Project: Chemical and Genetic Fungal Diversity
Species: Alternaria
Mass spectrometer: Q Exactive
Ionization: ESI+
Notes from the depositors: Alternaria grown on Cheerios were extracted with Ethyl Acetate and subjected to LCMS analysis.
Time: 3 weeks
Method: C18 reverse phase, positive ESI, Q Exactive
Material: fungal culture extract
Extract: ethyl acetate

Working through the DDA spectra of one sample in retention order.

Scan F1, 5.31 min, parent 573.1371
227.0696 255 C14H11O3+
255.0645 999 C15H11O4+
256.0682 90
315.0855 77 C17H15O6+
375.0851 63 C22H15O6+
511.1380 181 C30H23O8+
527.1326 922 C30H23O9+
528.1359 173
537.1165 56 C31H21O9+
555.1254 148 C31H23O10+
Interpretation: C31H25O11+; most likely C31H24O11 as [M+H]+. No structure assigned.

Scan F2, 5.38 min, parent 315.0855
283.0592 227 C16H11O5+
301.0697 999 C16H13O6+
302.0731 103
315.0890 107 precursor
Interpretation: Composition C17H15O6+; not identified further.

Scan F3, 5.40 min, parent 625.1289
323.0515 324 C16H12NaO6+
324.0592 999 C16H13NaO6+•
325.0639 107
475.0985 213 C24H20NaO9+
625.1291 203 precursor
Interpretation: Composition C32H26NaO12+; not identified further. Another ion of the same compound would help confirm this.

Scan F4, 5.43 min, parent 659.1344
303.0852 59 C16H15O6+
325.0671 118 C16H14NaO6+
343.0775 429 C16H16NaO7+
357.0567 999 C16H14NaO8+
358.0600 80
641.1238 78 C32H26NaO13+
659.1343 334 precursor
Interpretation: C32H28NaO14+; most likely C32H28O14 as [M+Na]+. No structure assigned. Another ion of the same compound would help confirm this.

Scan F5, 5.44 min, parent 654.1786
229.0853 122 C14H13O3+
257.0801 97 C15H13O4+
259.0957 117 C15H15O4+
273.0750 471 C15H13O5+
285.0748 485 C16H13O5+
303.0853 999 C16H15O6+
304.0888 84
311.0539 266 C17H11O6+
317.0644 120 C16H13O7+
329.0644 937 C17H13O7+
Interpretation: C32H32NO14+; most likely C32H28O14 as [M+NH4]+. No structure assigned.

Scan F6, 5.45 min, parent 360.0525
256.0595 80 C14H10NO4+
284.0546 91 C15H10NO5+
318.0420 999 C15H12NO5S+
319.0450 102
360.0525 446 precursor
Interpretation: C17H14NO6S+; most likely C17H13NO6S as [M+H]+. No structure assigned.

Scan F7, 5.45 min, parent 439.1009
237.1269 42
243.0647 70 C14H11O4+
271.0594 110 C15H11O5+
365.1008 67 C21H17O6+
393.0962 66 C22H17O7+
421.0905 999 C23H17O8+
421.2719 42
422.0939 156
439.1009 131 precursor
Interpretation: Composition C23H19O9+; not identified further.

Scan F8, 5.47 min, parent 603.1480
283.0592 444 C16H11O5+
301.0697 999 C16H13O6+
302.0732 85
Interpretation: Composition C32H27O12+; not identified further.

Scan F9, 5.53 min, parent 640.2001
229.0854 112 C14H13O3+
257.0800 122 C15H13O4+
259.0959 106 C15H15O4+
271.0957 108 C16H15O4+
273.0749 75 C15H13O5+
285.0749 351 C16H13O5+
297.0746 134 C17H13O5+
303.0854 999 C16H15O6+
304.0889 102
315.0853 252 C17H15O6+
Interpretation: C32H34NO13+; most likely C32H30O13 as [M+NH4]+. No structure assigned.

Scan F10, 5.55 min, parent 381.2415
107.0853 482 C8H11+
183.1163 386 C14H15+
185.1321 693 C14H17+
201.1269 670 C14H17O+
225.1632 999 C17H21+
249.1632 475 C19H21+
264.1862 474 C20H24+•
282.1970 554 C20H26O+•
363.2308 740 C25H31O2+
381.2415 599 precursor
Interpretation: Composition C25H33O3+; not identified further.

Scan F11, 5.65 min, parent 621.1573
255.0644 144 C15H11O4+
283.0592 999 C16H11O5+
284.0627 83
301.0697 706 C16H13O6+
302.0729 72
541.1481 232 C31H25O9+
559.1579 255 C31H27O10+
567.1263 194 C32H23O10+
585.1374 234 C32H25O11+
603.1481 256 C32H27O12+
Interpretation: C32H29O13+; most likely C32H28O13 as [M+H]+. No structure assigned.

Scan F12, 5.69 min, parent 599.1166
405.0959 49 C23H17O7+
521.0851 138 C30H17O9+
535.1010 40 C31H19O9+
581.1060 999 C32H21O11+
582.1094 167
Interpretation: C32H23O12+; most likely C32H22O12 as [M+H]+. No structure assigned.
